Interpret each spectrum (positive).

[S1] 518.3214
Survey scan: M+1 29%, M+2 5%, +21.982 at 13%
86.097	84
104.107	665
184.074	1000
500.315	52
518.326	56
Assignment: Lipid: LPC 18:3 (C26H48NO7P, [M+H]+). The chain is known only by its carbons and double bonds. RT 2.3 min. CE 27.5.
Assigned peaks: 518.326 = C26H49NO7P+ precursor | 500.315 = C26H47NO6P+ | 184.074 = C5H15NO4P+ | 104.107 = C5H14NO+ | 86.097 = C5H12N+

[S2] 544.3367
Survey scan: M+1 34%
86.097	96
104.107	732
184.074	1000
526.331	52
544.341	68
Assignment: Level 3: LPC 20:4 | C28H50NO7P | [M+H]+. RT 2.8 min. CE 27.5.
Assigned peaks: 544.341 = C28H51NO7P+ precursor | 526.331 = C28H49NO6P+ | 184.074 = C5H15NO4P+ | 104.107 = C5H14NO+ | 86.097 = C5H12N+

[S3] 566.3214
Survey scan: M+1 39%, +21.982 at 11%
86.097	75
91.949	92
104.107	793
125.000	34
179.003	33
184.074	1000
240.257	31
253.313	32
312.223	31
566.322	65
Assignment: Ion formula C28H50NNaO7P+; adduct and structure open. RT 2.2 min. CE 27.5.
Assigned peaks: 566.322 = C28H50NNaO7P+ precursor | 104.107 = C5H14NO+ | 86.097 = C5H12N+

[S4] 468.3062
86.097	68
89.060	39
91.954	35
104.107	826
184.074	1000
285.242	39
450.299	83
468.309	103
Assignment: [M+H]+ of LPC 14:0, C22H46NO7P (rule-based lipid annotation). Branching and the place of the chain on the backbone are not determined. RT 2.5 min. CE 27.5.
Assigned peaks: 468.309 = C22H47NO7P+ precursor | 450.299 = C22H45NO6P+ | 184.074 = C5H15NO4P+ | 104.107 = C5H14NO+ | 86.097 = C5H12N+

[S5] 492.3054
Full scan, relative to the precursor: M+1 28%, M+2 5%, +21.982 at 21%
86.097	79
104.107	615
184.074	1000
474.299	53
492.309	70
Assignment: lysophosphatidylcholine; LPC 16:2; C24H46NO7P; [M+H]+. Double-bond position and branching are not determined. RT 2.1 min. CE 27.5.
Assigned peaks: 492.309 = C24H47NO7P+ precursor | 474.299 = C24H45NO6P+ | 184.074 = C5H15NO4P+ | 104.107 = C5H14NO+ | 86.097 = C5H12N+

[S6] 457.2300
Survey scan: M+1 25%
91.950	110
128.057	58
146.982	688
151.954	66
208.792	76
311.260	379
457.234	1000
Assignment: Unassigned. RT 2.4 min. CE 27.5.

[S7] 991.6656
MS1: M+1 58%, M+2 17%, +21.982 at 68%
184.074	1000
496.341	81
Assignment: Ion formula C48H101N2O14P2+; adduct and structure open. Class: Glycerophospholipids. RT 3.0 min. CE 27.5.
Assigned peaks: 184.074 = C5H15NO4P+

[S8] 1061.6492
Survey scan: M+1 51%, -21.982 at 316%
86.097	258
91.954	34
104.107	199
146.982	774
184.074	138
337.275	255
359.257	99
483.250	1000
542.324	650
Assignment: Ion formula C52H100N2NaO14P2+; adduct and structure open. Class: Glycerophospholipids. RT 2.5 min. CE 27.5.
Assigned peaks: 146.982 = C2H5NaO4P+ | 104.107 = C5H14NO+ | 86.097 = C5H12N+

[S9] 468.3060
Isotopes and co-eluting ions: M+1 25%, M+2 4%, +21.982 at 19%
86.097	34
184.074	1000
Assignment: Ion formula C22H47NO7P+; adduct and structure open. Class: Glycerophospholipids. RT 2.1 min. CE 27.5.
Assigned peaks: 184.074 = C5H15NO4P+

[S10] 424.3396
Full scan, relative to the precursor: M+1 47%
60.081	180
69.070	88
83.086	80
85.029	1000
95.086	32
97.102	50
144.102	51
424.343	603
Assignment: Ion formula C25H46NO4+; adduct and structure open. RT 2.6 min. CE 27.5.
Assigned peaks: 424.343 = C25H46NO4+ precursor | 144.102 = C7H14NO2+ | 97.102 = C7H13+ | 85.029 = C4H5O2+ | 83.086 = C6H11+ | 69.070 = C5H9+ | 60.081 = C3H10N+

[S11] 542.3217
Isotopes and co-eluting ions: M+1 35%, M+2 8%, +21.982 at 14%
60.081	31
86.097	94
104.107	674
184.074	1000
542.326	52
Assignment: Level 3: LPC 20:5 | C28H48NO7P | [M+H]+. The chain is known only by its carbons and double bonds. RT 2.2 min. CE 27.5.
Assigned peaks: 542.326 = C28H49NO7P+ precursor | 184.074 = C5H15NO4P+ | 104.107 = C5H14NO+ | 86.097 = C5H12N+

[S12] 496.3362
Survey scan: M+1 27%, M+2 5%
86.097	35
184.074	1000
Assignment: Ion formula C24H51NO7P+; adduct and structure open. RT 3.0 min. CE 27.5.
Assigned peaks: 184.074 = C5H15NO4P+

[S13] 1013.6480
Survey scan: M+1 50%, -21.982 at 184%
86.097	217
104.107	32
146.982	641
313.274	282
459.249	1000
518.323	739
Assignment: Ion formula C48H100N2NaO14P2+; adduct and structure open. Class: Glycerophospholipids. RT 2.9 min. CE 27.5.
Assigned peaks: 146.982 = C2H5NaO4P+ | 86.097 = C5H12N+

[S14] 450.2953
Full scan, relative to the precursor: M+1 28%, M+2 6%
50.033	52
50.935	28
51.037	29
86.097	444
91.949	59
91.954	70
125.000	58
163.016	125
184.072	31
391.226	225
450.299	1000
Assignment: Ion formula C22H45NO6P+; adduct and structure open. RT 2.3 min. CE 27.5.
Assigned peaks: 450.299 = C22H45NO6P+ precursor | 391.226 = C19H36O6P+ | 163.016 = C5H8O4P+ | 125.000 = C2H6O4P+ | 86.097 = C5H12N+

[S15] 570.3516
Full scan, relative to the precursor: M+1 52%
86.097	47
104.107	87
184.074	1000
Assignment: Ion formula C30H53NO7P+; adduct and structure open. Class: Glycerophospholipids. RT 2.7 min. CE 27.5.
Assigned peaks: 184.074 = C5H15NO4P+ | 104.107 = C5H14NO+ | 86.097 = C5H12N+

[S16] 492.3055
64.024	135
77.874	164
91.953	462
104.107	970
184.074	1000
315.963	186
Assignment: LPC 16:2, C24H46NO7P, [M+H]+; lysophosphatidylcholine by its class-specific fragments. RT 2.5 min. CE 27.5.
Assigned peaks: 184.074 = C5H15NO4P+ | 104.107 = C5H14NO+

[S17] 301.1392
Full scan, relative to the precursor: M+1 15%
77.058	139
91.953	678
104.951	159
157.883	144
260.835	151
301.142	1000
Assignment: No annotation. RT 2.3 min. CE 27.5.

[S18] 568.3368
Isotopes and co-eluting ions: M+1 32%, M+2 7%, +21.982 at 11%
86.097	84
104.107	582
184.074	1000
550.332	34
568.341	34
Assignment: [M+H]+ of LPC 22:6, C30H50NO7P (rule-based lipid annotation). RT 2.4 min. CE 27.5.
Assigned peaks: 568.341 = C30H51NO7P+ precursor | 184.074 = C5H15NO4P+ | 104.107 = C5H14NO+ | 86.097 = C5H12N+

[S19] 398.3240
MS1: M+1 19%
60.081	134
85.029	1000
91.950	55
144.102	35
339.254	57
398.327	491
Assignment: [M+H]+ of CAR 16:1, C23H43NO4 (rule-based lipid annotation). RT 2.4 min. CE 27.5.
Assigned peaks: 398.327 = C23H44NO4+ precursor | 339.254 = C20H35O4+ | 85.029 = C4H5O2+ | 60.081 = C3H10N+

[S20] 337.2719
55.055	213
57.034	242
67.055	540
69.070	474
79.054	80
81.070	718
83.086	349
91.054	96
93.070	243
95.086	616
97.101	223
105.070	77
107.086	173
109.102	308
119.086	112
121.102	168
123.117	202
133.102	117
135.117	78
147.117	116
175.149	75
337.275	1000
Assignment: Lipid MG 18:2 (C21H38O4, [M+H-H2O]+); chains and positions are not fixed. RT 2.6 min. CE 27.5.
Assigned peaks: 337.275 = C21H37O3+ precursor | 175.149 = C13H19+ | 147.117 = C11H15+ | 135.117 = C10H15+ | 133.102 = C10H13+ | 123.117 = C9H15+ | 121.102 = C9H13+ | 119.086 = C9H11+ | 109.102 = C8H13+ | 107.086 = C8H11+ | 105.070 = C8H9+ | 97.101 = C7H13+ | 95.086 = C7H11+ | 93.070 = C7H9+ | 91.054 = C7H7+ | 83.086 = C6H11+ | 81.070 = C6H9+ | 79.054 = C6H7+ | 69.070 = C5H9+ | 67.055 = C5H7+ | 57.034 = C3H5O+ | 55.055 = C4H7+

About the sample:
Organism or sample type: Mus musculus
MS platform: Thermo Q Exactive Orbitrap
Sample: material: blood plasma; medium: high-fat diet; treatment: vehicle; chromatography: Reversed phase; Thermo Acclaim C30 (150 x 2.1mm,3um); sample source: Plasma; diet: HFD
Data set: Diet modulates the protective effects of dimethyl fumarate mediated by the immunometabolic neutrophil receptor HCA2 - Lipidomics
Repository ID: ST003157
